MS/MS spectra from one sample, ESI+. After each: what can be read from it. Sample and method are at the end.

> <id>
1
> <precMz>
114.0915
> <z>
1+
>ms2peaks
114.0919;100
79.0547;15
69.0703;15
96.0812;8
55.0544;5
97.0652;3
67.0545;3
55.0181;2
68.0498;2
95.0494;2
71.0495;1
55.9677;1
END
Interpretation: Composition C6H12NO+; not identified further. Estimated probability 1.00. Elutes at 321 s. Collision energy 35.
Assigned peaks: 114.0919 precursor; 97.0652 C6H9O+; 96.0812 C6H10N+; 79.0547 C6H7+; 71.0495 C4H7O+; 69.0703 C5H9+; 68.0498 C4H6N+; 67.0545 C5H7+; 55.0544 C4H7+; 55.0181 C3H3O+

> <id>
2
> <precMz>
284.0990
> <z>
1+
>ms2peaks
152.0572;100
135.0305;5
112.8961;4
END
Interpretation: C10H14N5O5+; most likely C10H13N5O5 as [M+H]+. No structure assigned. Class: Purine nucleosides. Estimated probability 0.99. Elutes at 322 s. Collision energy 35.
Assigned peaks: 152.0572 C5H6N5O+; 135.0305 C5H3N4O+
Candidates for C10H13N5O5 [M+H]+, with the chance of each: Guanosine, Nc1nc2c(ncn2C2OC(CO)C(O)C2O)c(=O)[nH]1, p=0.43; something else, p=0.57

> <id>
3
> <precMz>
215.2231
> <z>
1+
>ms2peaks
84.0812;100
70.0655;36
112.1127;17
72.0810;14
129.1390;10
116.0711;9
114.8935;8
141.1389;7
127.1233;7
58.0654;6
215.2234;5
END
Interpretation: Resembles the [M+H]+ spectrum of N1-acetylspermine (CC(=O)NCCCNCCCCNCCCN, m/z 245.2336); the precursor differs by -CH2O. Formula C11H26N4, [M+H]+. Treat the relationship as a lead only. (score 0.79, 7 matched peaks). Elutes at 322 s. Collision energy 35.
Assigned peaks: 215.2234 precursor; 141.1389 C8H17N2+; 129.1390 C7H17N2+; 112.1127 C7H14N+; 84.0812 C5H10N+; 72.0810 C4H10N+; 70.0655 C4H8N+; 58.0654 C3H8N+

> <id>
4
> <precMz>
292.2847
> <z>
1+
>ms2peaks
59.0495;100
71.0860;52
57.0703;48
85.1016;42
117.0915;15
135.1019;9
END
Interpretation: C16H38NO3+; most likely C16H34O3 as [M+NH4]+. No structure assigned. Estimated probability 0.95. Elutes at 323 s. Collision energy 35.
Assigned peaks: 135.1019 C6H15O3+; 117.0915 C6H13O2+; 85.1016 C6H13+; 71.0860 C5H11+; 59.0495 C3H7O+; 57.0703 C4H9+

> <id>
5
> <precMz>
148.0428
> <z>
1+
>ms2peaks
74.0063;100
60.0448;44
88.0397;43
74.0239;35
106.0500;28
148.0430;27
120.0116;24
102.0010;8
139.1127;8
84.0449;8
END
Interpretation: Tentative composition C5H10NO2S+. Estimated probability 0.59. Elutes at 323 s. Collision energy 35.
Assigned peaks: 148.0430 precursor; 120.0116 C3H6NO2S+; 102.0010 C3H4NOS+; 88.0397 C3H6NO2+; 84.0449 C4H6NO+; 74.0239 C2H4NO2+; 74.0063 C2H4NS+; 60.0448 C2H6NO+

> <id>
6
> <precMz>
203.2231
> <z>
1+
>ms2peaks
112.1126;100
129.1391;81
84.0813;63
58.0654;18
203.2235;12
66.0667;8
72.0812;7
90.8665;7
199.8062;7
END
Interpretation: Spermine, C10H26N4, [M+H]+, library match (level 2). SMILES NCCCNCCCCNCCCN. Class: Organic nitrogen compounds / Organonitrogen compounds. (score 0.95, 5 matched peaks). Elutes at 323 s. Collision energy 35.
Assigned peaks: 203.2235 precursor; 129.1391 C7H17N2+ from *CCCCNCCCN; 84.0813 C5H10N+; 72.0812 C4H10N+; 58.0654 C3H8N+

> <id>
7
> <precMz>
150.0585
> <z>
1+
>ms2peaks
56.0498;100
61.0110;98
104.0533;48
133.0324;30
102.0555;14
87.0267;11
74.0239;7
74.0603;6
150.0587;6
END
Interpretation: Putatively Methionine (C5H11NO2S, [M+H]+): CSCCC(N)C(=O)O. Belongs to Carboxylic acids and derivatives. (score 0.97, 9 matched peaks). Elutes at 325 s. Collision energy 35.
Assigned peaks: 150.0587 precursor; 133.0324 C5H9O2S+; 104.0533 C4H10NS+; 102.0555 C4H8NO2+; 87.0267 C4H7S+; 74.0603 C3H8NO+; 74.0239 C2H4NO2+; 61.0110 C2H5S+; 56.0498 C3H6N+

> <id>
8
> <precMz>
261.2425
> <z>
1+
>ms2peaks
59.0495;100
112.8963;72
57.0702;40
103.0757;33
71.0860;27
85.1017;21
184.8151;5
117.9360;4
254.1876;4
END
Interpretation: C15H33O3+; most likely C15H32O3 as [M+H]+. No structure assigned. Class: Organooxygen compounds. Estimated probability 0.96. Elutes at 325 s. Collision energy 35.
Assigned peaks: 103.0757 C5H11O2+; 85.1017 C6H13+; 71.0860 C5H11+; 59.0495 C3H7O+; 57.0702 C4H9+
Candidates for C15H32O3 [M+H]+, with the chance of each: 1-[2-(2-methoxyethoxy)ethoxy]decane, CCCCCCCCCCOCCOCCOC, p=0.45; something else, p=0.55

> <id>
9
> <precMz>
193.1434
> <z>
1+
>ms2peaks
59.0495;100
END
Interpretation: Composition C9H21O4+; not identified further. Estimated probability 0.98. Elutes at 325 s. Collision energy 35.
Assigned peaks: 59.0495 C3H7O+
Candidates for C9H20O4 [M+H]+, with the chance of each: 2-[2-(2-hydroxypropoxy)propoxy]propan-1-ol, CC(O)COC(C)COC(C)CO, p=0.30; 3-[3-(3-hydroxypropoxy)propoxy]propan-1-ol, OCCCOCCCOCCCO, p=0.10; CC(CO)OCCCOCCCO (in silico), p=0.03; something else, p=0.57

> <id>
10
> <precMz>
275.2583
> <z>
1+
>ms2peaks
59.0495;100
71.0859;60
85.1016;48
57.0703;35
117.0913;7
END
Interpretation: C16H35O3+; most likely C16H34O3 as [M+H]+. No structure assigned. Estimated probability 0.99. Elutes at 326 s. Collision energy 35.
Assigned peaks: 117.0913 C6H13O2+; 85.1016 C6H13+; 71.0859 C5H11+; 59.0495 C3H7O+; 57.0703 C4H9+
Candidates for C16H34O3 [M+H]+, with the chance of each: 1-(1-decoxypropan-2-yloxy)propan-2-ol, CCCCCCCCCCOCC(C)OCC(C)O, p=0.11; CC(C)CCCC(C)CCOCC(C)OCC(C)O (in silico), p=0.08; something else, p=0.81

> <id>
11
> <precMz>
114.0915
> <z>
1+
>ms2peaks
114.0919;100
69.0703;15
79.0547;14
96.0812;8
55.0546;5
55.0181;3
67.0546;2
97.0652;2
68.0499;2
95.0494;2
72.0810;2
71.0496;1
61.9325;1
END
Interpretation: Composition C6H12NO+; not identified further. Estimated probability 1.00. Elutes at 327 s. Collision energy 35.
Assigned peaks: 114.0919 precursor; 97.0652 C6H9O+; 96.0812 C6H10N+; 79.0547 C6H7+; 72.0810 C4H10N+; 71.0496 C4H7O+; 69.0703 C5H9+; 68.0499 C4H6N+; 67.0546 C5H7+; 55.0546 C4H7+; 55.0181 C3H3O+

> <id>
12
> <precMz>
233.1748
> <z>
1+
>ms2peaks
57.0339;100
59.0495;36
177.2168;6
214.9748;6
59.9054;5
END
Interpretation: Composition C12H25O4+; not identified further. Estimated probability 0.97. Elutes at 327 s. Collision energy 35.
Assigned peaks: 59.0495 C3H7O+; 57.0339 C3H5O+
Candidates, with the chance of each: CC=COC(C)COCC(C)OCC(C)O as [M+H]+ (in silico), p=0.06; Tetrapropylene glycol, CC(O)COC(C)COC(C)COC(C)CO as [M+H-H2O]+, p=0.06; 3-[3-(3-prop-2-enoxypropoxy)propoxy]propan-1-ol, C=CCOCCCOCCCOCCCO as [M+H]+, p=0.05; something else, p=0.83

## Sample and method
Source: Vibrio cholerae
Instrument: Thermo Fusion Orbitrap
Study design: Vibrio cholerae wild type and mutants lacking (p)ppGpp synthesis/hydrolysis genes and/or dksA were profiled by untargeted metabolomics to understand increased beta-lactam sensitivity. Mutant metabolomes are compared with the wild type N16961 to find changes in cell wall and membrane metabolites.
Material: bacterial cells
Strain: N16961 background
Method: hilic pos
This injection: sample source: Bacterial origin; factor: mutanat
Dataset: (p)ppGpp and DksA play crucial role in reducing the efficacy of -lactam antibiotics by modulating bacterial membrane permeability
